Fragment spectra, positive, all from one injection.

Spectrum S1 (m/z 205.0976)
118.065/7%[C8H8N+ (C3H5NO2 lost)]  132.081/5%[C9H10N+ (C2H3NO2 lost)]  144.081/12%[C10H10N+ (CH3NO2 lost)]  146.060/82%[C9H8NO+ (C2H5NO lost)]  147.064/8%  159.092/9%[C10H11N2+ (CH2O2 lost)]  170.060/4%[C11H8NO+ (H2O + NH3 lost)]  188.071/100%[C11H10NO2+ (NH3 lost)]  189.074/13%
ID: [M+H]+, C11H12N2O2, NC(Cc1c[nH]c2ccccc12)C(=O)O, Tryptophan [level 2] The isomer O=C(O)CNCc1c[nH]c2ccccc12 fits about as well. Compound class: Organoheterocyclic compounds > Indoles and derivatives. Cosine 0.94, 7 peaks. RT = 66 s

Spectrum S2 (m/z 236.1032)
68.050/2%  81.034/2%  84.045/9%[C4H6NO+ (C7H8N2O2 lost)]  87.044/4%[C4H7O2+ (C7H7N3O lost)]  109.076/3%[C6H9N2+ (C5H5NO3 lost)]  114.055/20%[C5H8NO2+ (C6H6N2O lost)]  120.081/2%[C8H10N+ (C3H4N2O3 lost)]  137.108/2%  142.050/46%[C6H8NO3+ (C5H6N2 lost)]  150.067/6%[C7H8N3O+ (C4H6O2 lost)]  158.060/4%[C10H8NO+ (CH6N2O2 lost)]  164.071/7%[C9H10NO2+ (C2H4N2O lost)]  166.087/2%[C9H12NO2+ (C2H2N2O lost)]  170.045/2%  190.098/5%[C10H12N3O+ (CH2O2 lost)]  192.066/5%[C10H10NO3+ (CH4N2 lost)]  200.083/2%  218.093/57%[C11H12N3O2+ (H2O lost)]  219.096/7%  236.103/100%[precursor]
ID: Ion C11H14N3O3+, likely [M+H]+ of C11H13N3O3; structure open. Confidence 0.74. RT = 67 s.
Ranked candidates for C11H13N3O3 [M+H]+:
4-[(2-oxo-1,3-dihydrobenzimidazol-5-yl)amino]butanoic acid, O=C(O)CCCNc1ccc2[nH]c(=O)[nH]c2c1: 0.17
other: 0.83

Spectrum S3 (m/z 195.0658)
55.018/3%[C3H3O+ (C7H8O3 lost)]  58.066/3%  73.029/4%[C3H5O2+ (C7H6O2 lost)]  87.044/1%  89.060/11%  93.070/2%[C7H9+ (C3H2O4 lost)]  96.045/3%  101.060/2%  107.049/7%[C7H7O+ (C3H4O3 lost)]  109.959/1%  111.044/3%[C6H7O2+ (C4H4O2 lost)]  121.029/2%[C7H5O2+ (C3H6O2 lost)]  121.065/5%[C8H9O+ (C2H2O3 lost)]  125.060/14%[C7H9O2+ (C3H2O2 lost)]  131.050/3%[C9H7O+ (CH2O2 + H2O lost)]  133.086/2%  135.044/8%[C8H7O2+ (C2H4O2 lost)]  136.048/1%  136.076/11%  139.076/2%[C8H11O2+ (C2O2 lost)]  149.060/25%[C9H9O2+ (CH2O2 lost)]  150.063/2%  150.092/3%  153.055/34%[C8H9O3+ (C2H2O lost)]  154.058/3%  154.086/2%  162.055/2%  167.070/7%[C9H11O3+ (CO lost)]  177.055/41%[C10H9O3+ (H2O lost)]  178.051/1%  178.058/4%  178.086/3%  195.066/100%[precursor]
ID: Ion C10H11O4+, likely [M+H]+ of C10H10O4; structure open. Confidence 0.98. RT = 68 s

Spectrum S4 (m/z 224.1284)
55.055/10%[C4H7+ (C8H11NO3 lost)]  58.066/7%[C3H8N+ (C9H10O3 lost)]  59.050/2%[C3H7O+ (C9H11NO2 lost)]  60.081/3%[C3H10N+ (C9H8O3 lost)]  79.054/4%[C6H7+ (C6H11NO3 lost)]  83.049/4%[C5H7O+ (C7H11NO2 lost)]  93.070/12%[C7H9+ (C5H9NO3 lost)]  95.049/1%  101.060/19%[C5H9O2+ (C7H9NO lost)]  109.065/3%[C7H9O+ (C5H9NO2 lost)]  113.964/2%  119.049/2%[C8H7O+ (C4H11NO2 lost)]  121.065/10%[C8H9O+ (C4H9NO2 lost)]  121.101/2%  124.076/41%[C7H10NO+ (C5H8O2 lost)]  125.079/3%  126.055/7%[C6H8NO2+ (C6H10O lost)]  137.024/2%[C7H5O3+ (C5H13N lost)]  139.112/3%[C9H15O+ (C3H3NO2 lost)]  141.959/1%  155.975/3%  156.983/2%  165.055/18%[C9H9O3+ (C3H9N lost)]  166.058/2%  166.123/21%[C10H16NO+ (C2H2O2 lost)]  167.126/3%  177.956/3%  178.086/1%  200.973/2%  206.081/1%  206.118/1%  206.154/2%  207.100/3%  207.113/3%  224.128/100%[precursor]
ID: The ion is C12H18NO3+. Confidence 0.99. RT = 72 s

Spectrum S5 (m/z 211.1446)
55.055/5%[C4H7+ (C7H12N2O2 lost)]  83.049/2%[C5H7O+ (C6H12N2O lost)]  89.060/2%  93.070/2%[C7H9+ (C4H10N2O2 lost)]  96.044/3%[C5H6NO+ (C6H13NO lost)]  99.044/3%[C5H7O2+ (C6H12N2 lost)]  101.060/5%[C5H9O2+ (C6H10N2 lost)]  105.034/9%[C7H5O+ (C4H14N2O lost)]  107.049/2%[C7H7O+ (C4H12N2O lost)]  107.086/2%[C8H11+ (C3H8N2O2 lost)]  109.065/3%[C7H9O+ (C4H10N2O lost)]  111.092/30%[C6H11N2+ (C5H8O2 lost)]  112.095/2%  120.045/3%  123.045/2%[C7H7O2+ (C4H12N2 lost)]  124.040/2%[C6H6NO2+ (C5H13N lost)]  125.060/2%[C7H9O2+ (C4H10N2 lost)]  126.055/3%[C6H8NO2+ (C5H11N lost)]  137.060/3%[C8H9O2+ (C3H10N2 lost)]  138.055/9%[C7H8NO2+ (C4H11N lost)]  149.060/19%  150.064/3%  151.039/2%  153.091/2%[C9H13O2+ (C2H6N2 lost)]  165.055/3%  166.050/6%  166.086/13%[C9H12NO2+ (C2H7N lost)]  167.071/5%  170.081/2%  184.061/3%  192.102/2%  193.123/2%  194.082/3%  194.119/2%[C11H16NO2+ (NH3 lost)]  195.102/2%  211.144/100%[precursor]
ID: The ion is C11H19N2O2+. Confidence 0.99. RT = 72 s

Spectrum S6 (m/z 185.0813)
79.055/6%[C6H7+ (C3H6O4 lost)]  81.070/11%[C6H9+ (C3H4O4 lost)]  84.960/26%  85.065/21%[C5H9O+ (C4H4O3 lost)]  93.070/9%[C7H9+ (C2H4O4 lost)]  95.086/7%[C7H11+ (C2H2O4 lost)]  105.070/5%[C8H9+ (CH4O4 lost)]  107.086/15%[C8H11+ (CH2O4 lost)]  109.065/24%[C7H9O+ (C2H4O3 lost)]  111.081/5%[C7H11O+ (C2H2O3 lost)]  114.957/6%  115.964/5%  116.972/7%  117.980/10%  121.065/10%[C8H9O+ (CH2O2 + H2O lost)]  121.101/9%  123.081/21%[C8H11O+ (CH2O3 lost)]  125.060/19%[C7H9O2+ (C2H4O2 lost)]  125.096/7%  126.055/7%  139.076/51%[C8H11O2+ (CH2O2 lost)]  140.071/5%  140.079/5%  141.092/6%[C8H13O2+ (CO2 lost)]  149.060/5%[C9H9O2+ (2 H2O lost)]  149.071/10%  149.097/7%  151.076/31%  153.055/7%[C8H9O3+ (CH4O lost)]  163.941/5%  167.071/100%[C9H11O3+ (H2O lost)]  167.107/10%  168.074/10%  168.102/10%  169.086/7%  185.081/8%[precursor]
ID: The ion is C9H13O4+. Confidence 0.98. RT = 74 s

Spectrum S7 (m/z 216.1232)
74.060/5%[C3H8NO+ (C7H10O3 lost)]  101.060/6%[C5H9O2+ (C5H9NO2 lost)]  137.060/5%[C8H9O2+ (C2H9NO2 lost)]  156.102/100%[C8H14NO2+ (C2H4O2 lost)]  157.105/7%  174.113/44%[C8H16NO3+ (C2H2O lost)]  175.116/4%  199.097/6%[C10H15O4+ (NH3 lost)]  216.123/13%[precursor]
ID: Ion C10H18NO4+, likely [M+H]+ of C10H17NO4; structure open. Confidence 0.75. RT = 76 s

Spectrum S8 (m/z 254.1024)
55.055/12%[C4H7+ (C8H9NO5 lost)]  55.062/3%  59.050/4%  70.066/5%[C4H8N+ (C8H8O5 lost)]  84.081/4%[C5H10N+ (C7H6O5 lost)]  87.044/13%[C4H7O2+ (C8H9NO3 lost)]  89.060/5%[C4H9O2+ (C8H7NO3 lost)]  95.050/5%[C6H7O+ (C6H9NO4 lost)]  101.060/30%[C5H9O2+ (C7H7NO3 lost)]  103.039/4%  112.039/5%[C5H6NO2+ (C7H10O3 lost)]  112.076/4%  125.071/9%  125.097/4%  131.071/4%[C6H11O3+ (C6H5NO2 lost)]  133.086/4%[C6H13O3+ (C6H3NO2 lost)]  136.076/4%  140.035/76%[C6H6NO3+ (C6H10O2 lost)]  141.038/11%  154.050/100%[C7H8NO3+ (C5H8O2 lost)]  155.053/8%  158.118/6%  160.076/11%[C10H10NO+ (C2H6O4 lost)]  162.135/4%  165.103/6%  177.055/4%[C10H9O3+ (C2H7NO2 lost)]  190.087/4%  208.097/7%[C11H14NO3+ (CH2O2 lost)]  209.092/8%  210.112/5%[C11H16NO3+ (CO2 lost)]  218.130/3%  227.176/14%  236.091/7%[C12H14NO4+ (H2O lost)]  236.102/7%  237.111/4%  254.102/20%[precursor]
ID: Ion C12H16NO5+, likely [M+H]+ of C12H15NO5; structure open. Confidence 0.95. RT = 76 s

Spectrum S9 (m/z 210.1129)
62.060/100%[C2H8NO+ (C9H8O2 lost)]  71.049/3%  87.044/8%[C4H7O2+ (C7H9NO lost)]  105.034/15%[C7H5O+ (C4H11NO2 lost)]  107.049/80%[C7H7O+ (C4H9NO2 lost)]  108.053/6%  109.065/5%[C7H9O+ (C4H7NO2 lost)]  109.101/4%[C8H13+ (C3H3NO3 lost)]  111.092/6%  121.065/5%[C8H9O+ (C3H7NO2 lost)]  133.102/3%  140.035/3%  149.060/28%[C9H9O2+ (C2H7NO lost)]  151.039/4%  151.076/4%  164.070/5%[C9H10NO2+ (C2H6O lost)]  164.108/3%  192.066/3%  192.102/11%[C11H14NO2+ (H2O lost)]  193.086/9%[C11H13O3+ (NH3 lost)]  194.045/5%  210.113/33%[precursor]
ID: The ion is C11H16NO3+. Confidence 1.00. RT = 78 s

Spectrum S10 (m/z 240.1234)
58.066/12%[C3H8N+ (C9H10O4 lost)]  59.050/8%[C3H7O+ (C9H11NO3 lost)]  60.081/15%[C3H10N+ (C9H8O4 lost)]  73.029/31%[C3H5O2+ (C9H13NO2 lost)]  87.044/8%[C4H7O2+ (C8H11NO2 lost)]  89.060/42%[C4H9O2+ (C8H9NO2 lost)]  90.063/8%  99.044/12%[C5H7O2+ (C7H11NO2 lost)]  101.060/8%[C5H9O2+ (C7H9NO2 lost)]  105.034/10%[C7H5O+ (C5H13NO3 lost)]  109.065/9%[C7H9O+ (C5H9NO3 lost)]  123.081/9%[C8H11O+ (C4H7NO3 lost)]  128.071/17%[C6H10NO2+ (C6H8O2 lost)]  133.086/23%[C6H13O3+ (C6H5NO lost)]  137.024/10%[C7H5O3+ (C5H13NO lost)]  137.060/8%[C8H9O2+ (C4H9NO2 lost)]  140.034/14%[C6H6NO3+ (C6H12O lost)]  142.032/8%  149.097/8%[C10H13O+ (C2H5NO3 lost)]  154.050/15%[C7H8NO3+ (C5H10O lost)]  167.070/8%[C9H11O3+ (C3H7NO lost)]  176.107/12%[C11H14NO+ (CH2O2 + H2O lost)]  180.066/11%[C9H10NO3+ (C3H8O lost)]  181.050/27%[C9H9O4+ (C3H9N lost)]  193.105/13%  194.082/13%[C10H12NO3+ (C2H6O lost)]  195.123/32%  204.103/13%[C12H14NO2+ (2 H2O lost)]  221.129/15%  222.113/23%[C12H16NO3+ (H2O lost)]  222.124/19%  223.097/8%[C12H15O4+ (NH3 lost)]  223.107/11%  223.144/8%  224.092/8%[C11H14NO4+ (CH4 lost)]  240.123/100%[precursor]
ID: The ion is C12H18NO4+. Confidence 0.91. RT = 78 s.
Ranked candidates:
2-(2,5-dihydroxybenzoyl)oxyethyl-trimethylazanium, C[N+](C)(C)CCOC(=O)c1cc(O)ccc1O as [M]+: 0.30
2-(2,3-dihydroxybenzoyl)oxyethyl-trimethylazanium, C[N+](C)(C)CCOC(=O)c1cccc(O)c1O as [M]+: 0.08
2-(3,4-dihydroxybenzoyl)oxyethyl-trimethylazanium, C[N+](C)(C)CCOC(=O)c1ccc(O)c(O)c1 as [M]+: 0.06
[1-carboxy-2-(3,4-dihydroxyphenyl)ethyl]-trimethylazanium, C[N+](C)(C)C(Cc1ccc(O)c(O)c1)C(=O)O as [M+H]+: 0.04
other: 0.52

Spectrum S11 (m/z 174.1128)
69.070/9%[C5H9+ (C3H7NO3 lost)]  72.081/7%[C4H10N+ (C4H6O3 lost)]  81.070/3%  83.086/4%  85.028/3%  87.044/7%[C4H7O2+ (C4H9NO lost)]  93.070/11%[C7H9+ (CH7NO3 lost)]  95.086/9%[C7H11+ (CH5NO3 lost)]  97.065/43%[C6H9O+ (C2H7NO2 lost)]  99.044/4%[C5H7O2+ (C3H9NO lost)]  106.992/6%  109.065/6%[C7H9O+ (CH7NO2 lost)]  110.060/4%  111.081/10%[C7H11O+ (CH5NO2 lost)]  112.076/4%  114.092/22%[C6H12NO+ (C2H4O2 lost)]  121.065/4%  125.003/8%  126.092/5%[C7H12NO+ (CH4O2 lost)]  127.076/6%[C7H11O2+ (CH5NO lost)]  128.079/3%  128.107/5%[C7H14NO+ (CH2O2 lost)]  129.091/7%[C7H13O2+ (CH3NO lost)]  134.003/3%  137.060/8%  138.092/6%[C8H12NO+ (2 H2O lost)]  139.076/28%[C8H11O2+ (H2O + NH3 lost)]  141.091/42%  156.102/100%[C8H14NO2+ (H2O lost)]  157.086/13%[C8H13O3+ (NH3 lost)]  157.106/8%  158.003/4%  174.113/16%[precursor]
ID: The ion is C8H16NO3+. Confidence 0.94. RT = 79 s

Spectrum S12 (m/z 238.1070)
59.050/13%[C3H7O+ (C9H9NO3 lost)]  73.029/9%[C3H5O2+ (C9H11NO2 lost)]  83.049/7%[C5H7O+ (C7H9NO3 lost)]  84.960/7%  87.044/11%[C4H7O2+ (C8H9NO2 lost)]  89.060/50%[C4H9O2+ (C8H7NO2 lost)]  95.086/7%[C7H11+ (C5H5NO4 lost)]  101.060/12%[C5H9O2+ (C7H7NO2 lost)]  105.034/11%[C7H5O+ (C5H11NO3 lost)]  109.065/7%[C7H9O+ (C5H7NO3 lost)]  120.081/13%[C8H10N+ (C4H6O4 lost)]  133.086/21%[C6H13O3+ (C6H3NO lost)]  135.044/19%[C8H7O2+ (C4H9NO2 lost)]  137.108/16%  145.065/11%[C10H9O+ (C2H7NO3 lost)]  146.097/14%[C10H12N+ (C2H4O4 lost)]  150.092/29%[C9H12NO+ (C3H4O3 lost)]  163.076/19%[C10H11O2+ (C2H5NO2 lost)]  164.107/17%[C10H14NO+ (C2H2O3 lost)]  174.092/7%[C11H12NO+ (CH2O2 + H2O lost)]  177.055/13%[C10H9O3+ (C2H7NO lost)]  178.087/8%[C10H12NO2+ (C2H4O2 lost)]  179.070/15%[C10H11O3+ (C2H5NO lost)]  190.087/23%[C11H12NO2+ (CH4O2 lost)]  192.066/8%[C10H10NO3+ (C2H6O lost)]  192.102/100%[C11H14NO2+ (CH2O2 lost)]  193.106/10%  194.118/14%[C11H16NO2+ (CO2 lost)]  195.123/11%  196.145/17%  203.082/11%  220.097/17%[C12H14NO3+ (H2O lost)]  220.134/8%  221.081/13%[C12H13O4+ (NH3 lost)]  221.128/33%  238.108/70%[precursor]
ID: Ion C12H16NO4+, likely [M+H]+ of C12H15NO4; structure open. Confidence 0.91. RT = 79 s

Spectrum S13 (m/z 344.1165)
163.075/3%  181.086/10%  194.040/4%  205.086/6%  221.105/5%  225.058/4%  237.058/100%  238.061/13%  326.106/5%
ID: Unassigned. RT = 80 s

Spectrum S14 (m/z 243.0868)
61.029/7%[C2H5O2+ (C9H10O4 lost)]  91.054/3%  93.070/3%  95.049/6%[C6H7O+ (C5H8O5 lost)]  97.065/3%  101.060/4%  107.086/4%[C8H11+ (C3H4O6 lost)]  109.065/7%[C7H9O+ (C4H6O5 lost)]  121.065/5%[C8H9O+ (C3H6O5 lost)]  123.044/11%[C7H7O2+ (C4H8O4 lost)]  133.029/12%[C8H5O2+ (C3H10O4 lost)]  137.060/14%[C8H9O2+ (C3H6O4 lost)]  138.092/3%  140.047/50%[C7H8O3+•]  144.102/4%  147.044/3%  155.071/100%[C8H11O3+ (C3H4O3 lost)]  156.074/11%  165.055/20%[C9H9O3+ (C2H6O3 lost)]  179.071/10%[C10H11O3+ (CH2O2 + H2O lost)]  180.042/8%  180.102/3%  181.050/48%[C9H9O4+ (C2H6O2 lost)]  182.053/8%  182.082/3%  183.066/4%  193.050/22%[C10H9O4+ (CH6O2 lost)]  195.065/11%[C10H11O4+ (CH4O2 lost)]  197.081/10%[C10H13O4+ (CH2O2 lost)]  198.113/9%  207.066/26%[C11H11O4+ (2 H2O lost)]  208.069/4%  225.076/19%[C11H13O5+ (H2O lost)]  226.108/5%  227.092/3%  243.086/11%[precursor]
ID: Ion C11H15O6+, likely [M+H]+ of C11H14O6; structure open. Likely class: Organooxygen compounds. Confidence 0.97. RT = 82 s.
Ranked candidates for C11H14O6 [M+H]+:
2,3-dihydroxy-1-(4-hydroxy-3,5-dimethoxyphenyl)propan-1-one, COc1cc(C(=O)C(O)CO)cc(OC)c1O: 0.48
methyl 2-hydroxy-2-(4-hydroxy-3,5-dimethoxyphenyl)acetate, COC(=O)C(O)c1cc(OC)c(O)c(OC)c1: 0.04
other: 0.48

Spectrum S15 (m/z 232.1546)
63.969/16%  72.081/15%  81.034/100%[C5H5O+ (C6H17NO3 lost)]  81.070/20%[C6H9+ (C5H13NO4 lost)]  86.097/22%  95.049/49%[C6H7O+ (C5H15NO3 lost)]  95.086/24%[C7H11+ (C4H11NO4 lost)]  97.065/15%[C6H9O+ (C5H13NO3 lost)]  98.096/20%  99.044/28%[C5H7O2+ (C6H15NO2 lost)]  100.037/14%  101.060/24%[C5H9O2+ (C6H13NO2 lost)]  109.065/42%[C7H9O+ (C4H13NO3 lost)]  113.060/31%[C6H9O2+ (C5H13NO2 lost)]  115.039/22%[C5H7O3+ (C6H15NO lost)]  125.060/18%[C7H9O2+ (C4H13NO2 lost)]  127.076/18%[C7H11O2+ (C4H11NO2 lost)]  130.159/14%  137.060/30%[C8H9O2+ (C3H13NO2 lost)]  139.075/21%[C8H11O2+ (C3H11NO2 lost)]  143.070/25%[C7H11O3+ (C4H11NO lost)]  151.076/37%[C9H11O2+ (C2H11NO2 lost)]  153.091/26%[C9H13O2+ (C2H9NO2 lost)]  155.070/32%[C8H11O3+ (C3H11NO lost)]  157.086/17%[C8H13O3+ (C3H9NO lost)]  160.066/15%  164.921/19%  164.930/28%  169.086/25%[C9H13O3+ (C2H9NO lost)]  171.029/19%  179.107/35%[C11H15O2+ (2 H2O + NH3 lost)]  181.086/16%  197.082/86%  197.118/36%[C11H17O3+ (H2O + NH3 lost)]  199.098/17%  216.102/18%
ID: The ion is C11H22NO4+. Confidence 1.00. RT = 83 s

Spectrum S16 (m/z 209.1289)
55.018/2%[C3H3O+ (C8H14N2O lost)]  55.055/2%[C4H7+ (C7H10N2O2 lost)]  59.050/3%[C3H7O+ (C8H10N2O lost)]  71.049/1%[C4H7O+ (C7H10N2O lost)]  83.049/1%[C5H7O+ (C6H10N2O lost)]  87.044/2%[C4H7O2+ (C7H10N2 lost)]  89.060/1%  93.070/2%[C7H9+ (C4H8N2O2 lost)]  95.049/1%[C6H7O+ (C5H10N2O lost)]  95.060/2%[C5H7N2+ (C6H10O2 lost)]  96.044/14%[C5H6NO+ (C6H11NO lost)]  99.044/1%[C5H7O2+ (C6H10N2 lost)]  101.060/3%[C5H9O2+ (C6H8N2 lost)]  105.034/6%[C7H5O+ (C4H12N2O lost)]  107.086/2%[C8H11+ (C3H6N2O2 lost)]  109.065/2%[C7H9O+ (C4H8N2O lost)]  109.076/6%[C6H9N2+ (C5H8O2 lost)]  121.065/1%[C8H9O+ (C3H8N2O lost)]  123.080/2%[C8H11O+ (C3H6N2O lost)]  133.102/1%[C10H13+ (CH4N2O2 lost)]  135.092/1%[C8H11N2+ (C3H6O2 lost)]  147.092/11%[C9H11N2+ (C2H6O2 lost)]  149.060/9%[C9H9O2+ (C2H8N2 lost)]  151.039/2%  151.075/2%[C9H11O2+ (C2H6N2 lost)]  151.112/1%[C10H15O+ (CH2N2O lost)]  154.086/1%[C8H12NO2+ (C3H5N lost)]  155.107/8%[C9H15O2+ (C2H2N2 lost)]  163.076/2%[C10H11O2+ (CH6N2 lost)]  190.123/6%  191.070/3%  191.118/4%[C11H15N2O+ (H2O lost)]  191.127/3%  191.143/1%  192.103/4%[C11H14NO2+ (NH3 lost)]  209.129/100%[precursor]
ID: The ion is C11H17N2O2+. Confidence 0.94. RT = 86 s

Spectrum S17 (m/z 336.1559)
230.129/6%[C13H16N3O+ (C3H6O4 lost)]  240.113/4%[C14H14N3O+ (C2H8O4 lost)]  246.124/18%[C13H16N3O2+ (C3H6O3 lost)]  258.124/41%[C14H16N3O2+ (C2H6O3 lost)]  259.128/6%  272.140/9%[C15H18N3O2+ (CH2O2 + H2O lost)]  276.135/100%[C14H18N3O3+ (C2H4O2 lost)]  277.138/18%  282.123/7%[C16H16N3O2+ (3 H2O lost)]  290.150/4%[C15H20N3O3+ (CH2O2 lost)]  300.134/21%[C16H18N3O3+ (2 H2O lost)]  301.138/4%  306.146/5%[C15H20N3O4+ (CH2O lost)]  318.145/25%[C16H20N3O4+ (H2O lost)]  319.149/6%  336.156/23%[precursor]
ID: Ion C16H22N3O5+, likely [M+H]+ of C16H21N3O5; structure open. Confidence 0.95. RT = 87 s

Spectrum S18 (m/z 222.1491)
55.055/7%[C4H7+ (C9H13NO2 lost)]  58.066/13%[C3H8N+ (C10H12O2 lost)]  60.081/2%  83.049/3%[C5H7O+ (C8H13NO lost)]  91.054/4%[C7H7+ (C6H13NO2 lost)]  93.070/5%[C7H9+ (C6H11NO2 lost)]  101.060/13%[C5H9O2+ (C8H11N lost)]  110.060/2%[C6H8NO+ (C7H12O lost)]  113.964/2%  119.049/14%[C8H7O+ (C5H13NO lost)]  121.065/3%[C8H9O+ (C5H11NO lost)]  122.097/49%[C8H12N+ (C5H8O2 lost)]  123.100/4%  135.044/3%[C8H7O2+ (C5H13N lost)]  163.039/3%  165.055/5%  178.123/11%[C11H16NO+ (C2H4O lost)]  179.126/2%  200.973/2%  222.149/100%[precursor]
ID: The ion is C13H20NO2+. Confidence 0.93. RT = 89 s

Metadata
Organism or sample type: Homo sapiens
Mass spectrometer: Q Exactive
Study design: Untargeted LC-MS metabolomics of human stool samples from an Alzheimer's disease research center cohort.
Material: stool
Data set: U19 Stanford ADRC Samples
Keywords: metabolomics, stool samples
MassIVE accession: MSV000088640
